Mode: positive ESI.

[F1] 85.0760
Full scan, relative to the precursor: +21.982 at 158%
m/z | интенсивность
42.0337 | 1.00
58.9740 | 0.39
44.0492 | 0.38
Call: The ion is C4H9N2+. Confidence 0.97. Eluted at 2.2 min. Energy setting: 35.
Annotated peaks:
42.0337 C2H4N+ loss of C2H5N
44.0492 C2H6N+ loss of C2H3N

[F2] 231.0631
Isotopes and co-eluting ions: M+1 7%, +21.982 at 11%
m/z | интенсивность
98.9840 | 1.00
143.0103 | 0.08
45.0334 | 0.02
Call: Ion C6H16O7P+, likely [M+H]+ of C6H15O7P; structure open. Likely class: Organic phosphoric acids and derivatives. Confidence 0.97. Eluted at 2.3 min. Energy setting: 35.
Candidates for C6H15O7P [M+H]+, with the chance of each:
tris(2-hydroxyethyl) phosphate, O=P(OCCO)(OCCO)OCCO 0.46
none of these 0.54
Annotated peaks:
98.9840 H4O4P+ loss of C6H12O3
143.0103 C2H8O5P+ loss of C4H8O2

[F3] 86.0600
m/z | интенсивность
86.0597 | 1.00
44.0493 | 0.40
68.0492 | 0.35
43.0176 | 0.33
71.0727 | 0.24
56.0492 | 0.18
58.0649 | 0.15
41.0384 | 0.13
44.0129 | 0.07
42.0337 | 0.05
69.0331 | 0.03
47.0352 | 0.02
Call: Ion C4H8NO+, likely [M+H]+ of C4H7NO; structure open. Confidence 0.97. Eluted at 2.3 min. Energy setting: 35.
Annotated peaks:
41.0384 C3H5+ loss of CH3NO
42.0337 C2H4N+ loss of C2H4O
43.0176 C2H3O+ loss of C2H5N
44.0129 CH2NO+ loss of C3H6
44.0493 C2H6N+ loss of C2H2O
56.0492 C3H6N+ loss of CH2O
58.0649 C3H8N+ loss of CO
68.0492 C4H6N+ loss of H2O
69.0331 C4H5O+ loss of NH3
86.0597 C4H8NO+ (precursor)

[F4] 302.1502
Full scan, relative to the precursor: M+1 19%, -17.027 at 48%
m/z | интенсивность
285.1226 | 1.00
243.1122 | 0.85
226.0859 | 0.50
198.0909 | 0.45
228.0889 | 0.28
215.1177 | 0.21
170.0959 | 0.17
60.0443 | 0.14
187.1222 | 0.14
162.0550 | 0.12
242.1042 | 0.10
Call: C16H20N3O3+ fits the precursor and fragments; [M+H]+ of C16H19N3O3. Structure not assigned. Eluted at 2.5 min. Energy setting: 35.
Annotated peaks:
60.0443 C2H6NO+
162.0550 C9H8NO2+ loss of C7H12N2O
170.0959 C12H12N+ loss of C4H8N2O3
187.1222 C12H15N2+ loss of C4H5NO3
198.0909 C13H12NO+ loss of C3H8N2O2
215.1177 C13H15N2O+ loss of C3H5NO2
226.0859 C14H12NO2+ loss of C2H8N2O
228.0889 C13H12N2O2+•
242.1042 C14H14N2O2+•
243.1122 C14H15N2O2+ loss of C2H5NO
285.1226 C16H17N2O3+ loss of NH3

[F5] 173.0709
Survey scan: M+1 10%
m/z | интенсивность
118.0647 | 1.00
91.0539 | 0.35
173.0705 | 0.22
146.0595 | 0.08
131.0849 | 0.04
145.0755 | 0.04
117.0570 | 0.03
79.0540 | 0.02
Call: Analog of 4-Hydroxyquinazoline (O=c1nc[nH]c2ccccc12); mass difference +26.0157, +C2H2. Ion C10H9N2O+, neutral C10H8N2O. Treat the relationship as a lead only. Eluted at 2.5 min. Energy setting: 35.
Annotated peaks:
79.0540 C6H7+ loss of C4H2N2O
91.0539 C7H7+ loss of C3H2N2O
118.0647 C8H8N+ loss of C2HNO
145.0755 C9H9N2+ loss of CO
146.0595 C9H8NO+ loss of HCN
173.0705 C10H9N2O+ (precursor)

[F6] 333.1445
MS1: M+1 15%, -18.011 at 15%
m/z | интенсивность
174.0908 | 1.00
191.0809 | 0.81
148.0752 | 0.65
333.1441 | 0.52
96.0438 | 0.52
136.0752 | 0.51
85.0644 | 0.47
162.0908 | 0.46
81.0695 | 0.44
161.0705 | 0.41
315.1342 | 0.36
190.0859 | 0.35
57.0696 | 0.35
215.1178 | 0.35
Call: Formula only (level 4): C17H20N2O5, [M+H]+. Eluted at 2.6 min. Energy setting: 35.
Annotated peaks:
57.0696 C4H9+
81.0695 C6H9+
85.0644 C5H9O+
96.0438 C5H6NO+
136.0752 C8H10NO+ loss of C9H11NO4
148.0752 C9H10NO+ loss of C8H11NO4
161.0705 C9H9N2O+ loss of C8H12O4
162.0908 C10H12NO+ loss of C7H9NO4
174.0908 C11H12NO+ loss of C6H9NO4
190.0859 C11H12NO2+ loss of C6H9NO3
191.0809 C10H11N2O2+ loss of C7H10O3
215.1178 C13H15N2O+ loss of C4H6O4
333.1441 C17H21N2O5+ (precursor)

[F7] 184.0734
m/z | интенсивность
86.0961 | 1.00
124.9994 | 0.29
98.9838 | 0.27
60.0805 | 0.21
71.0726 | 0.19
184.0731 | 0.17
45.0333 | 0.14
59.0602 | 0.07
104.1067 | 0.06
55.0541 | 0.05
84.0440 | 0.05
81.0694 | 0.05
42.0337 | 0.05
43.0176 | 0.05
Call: Formula C5H14NO4P, ion [M+H]+. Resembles Phosphocholine (C[N+](C)(C)CCOP(=O)([O-])O) but not peak for peak; possibly an isomer. Eluted at 2.6 min. Energy setting: 35.
Annotated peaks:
45.0333 C2H5O+ loss of C3H10NO3P
60.0805 C3H10N+ loss of C2H5O4P
86.0961 C5H12N+ loss of H3PO4
98.9838 H4O4P+ loss of C5H11N
104.1067 C5H14NO+ loss of HPO3
124.9994 C2H6O4P+ loss of C3H9N
184.0731 C5H15NO4P+ (precursor)

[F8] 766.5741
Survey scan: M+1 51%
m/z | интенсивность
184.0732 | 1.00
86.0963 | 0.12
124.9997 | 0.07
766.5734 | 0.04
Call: Level 3: PC O-36:5 | C44H80NO7P | [M+H]+. Sum composition; the individual chains are not resolved. Eluted at 2.7 min. Energy setting: 35.
Annotated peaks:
86.0963 C5H12N+
124.9997 C2H6O4P+
184.0732 C5H15NO4P+
766.5734 C44H81NO7P+ (precursor)

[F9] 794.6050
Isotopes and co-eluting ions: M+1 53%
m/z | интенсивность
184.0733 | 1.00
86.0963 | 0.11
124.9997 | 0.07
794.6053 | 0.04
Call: Ion C46H85NO7P+, likely [M+H]+ of C46H84NO7P; structure open. Likely class: Glycerophospholipids. Confidence 0.96. Eluted at 2.8 min. Energy setting: 35.
Annotated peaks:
86.0963 C5H12N+
124.9997 C2H6O4P+
184.0733 C5H15NO4P+
794.6053 C46H85NO7P+ (precursor)

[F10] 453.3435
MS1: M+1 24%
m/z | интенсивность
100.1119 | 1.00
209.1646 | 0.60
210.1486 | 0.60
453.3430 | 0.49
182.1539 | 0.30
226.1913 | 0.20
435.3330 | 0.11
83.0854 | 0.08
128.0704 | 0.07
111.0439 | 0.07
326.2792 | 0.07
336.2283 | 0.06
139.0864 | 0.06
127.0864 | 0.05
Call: The ion is C24H45N4O4+. Confidence 1.00. Eluted at 3.2 min. Energy setting: 35.
Annotated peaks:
83.0854 C6H11+
100.1119 C6H14N+
111.0439 C6H7O2+
127.0864 C6H11N2O+
128.0704 C6H10NO2+
139.0864 C7H11N2O+
182.1539 C11H20NO+
209.1646 C12H21N2O+
210.1486 C12H20NO2+
226.1913 C12H24N3O+
326.2792 C18H36N3O2+ loss of C6H9NO2
453.3430 C24H45N4O4+ (precursor)

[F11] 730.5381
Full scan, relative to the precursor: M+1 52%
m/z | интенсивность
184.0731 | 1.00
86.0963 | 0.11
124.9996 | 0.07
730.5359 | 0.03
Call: The ion is C40H77NO8P+. Confidence 1.00. Eluted at 3.4 min. Energy setting: 35.
Annotated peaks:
86.0963 C5H12N+
124.9996 C2H6O4P+
184.0731 C5H15NO4P+
730.5359 C40H77NO8P+ (precursor)

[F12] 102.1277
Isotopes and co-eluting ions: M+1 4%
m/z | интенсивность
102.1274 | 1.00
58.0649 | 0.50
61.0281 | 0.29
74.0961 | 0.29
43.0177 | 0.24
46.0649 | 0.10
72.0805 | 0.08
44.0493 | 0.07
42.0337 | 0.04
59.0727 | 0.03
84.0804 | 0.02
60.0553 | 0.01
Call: Ion C6H16N+, likely [M+H]+ of C6H15N; structure open. Confidence 0.90. Eluted at 4.0 min. Energy setting: 35.
Candidates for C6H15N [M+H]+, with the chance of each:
Triethylamine, CCN(CC)CC 0.62
none of these 0.38
Annotated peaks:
44.0493 C2H6N+ loss of C4H10
46.0649 C2H8N+ loss of C4H8
58.0649 C3H8N+ loss of C3H8
72.0805 C4H10N+ loss of C2H6
74.0961 C4H12N+ loss of C2H4
102.1274 C6H16N+ (precursor)

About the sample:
Organism or sample type: Homo sapiens
Instrument: Thermo Orbitrap Fusion Lumos Tribrid
Treatment: CD19 CAR T cell therapy
Time: day 28 after CAR T infusion
Method: HILIC positive
Clinical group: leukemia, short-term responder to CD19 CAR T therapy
Material: bone marrow serum
Sample metadata: sample source: Bone marrow serum
Project: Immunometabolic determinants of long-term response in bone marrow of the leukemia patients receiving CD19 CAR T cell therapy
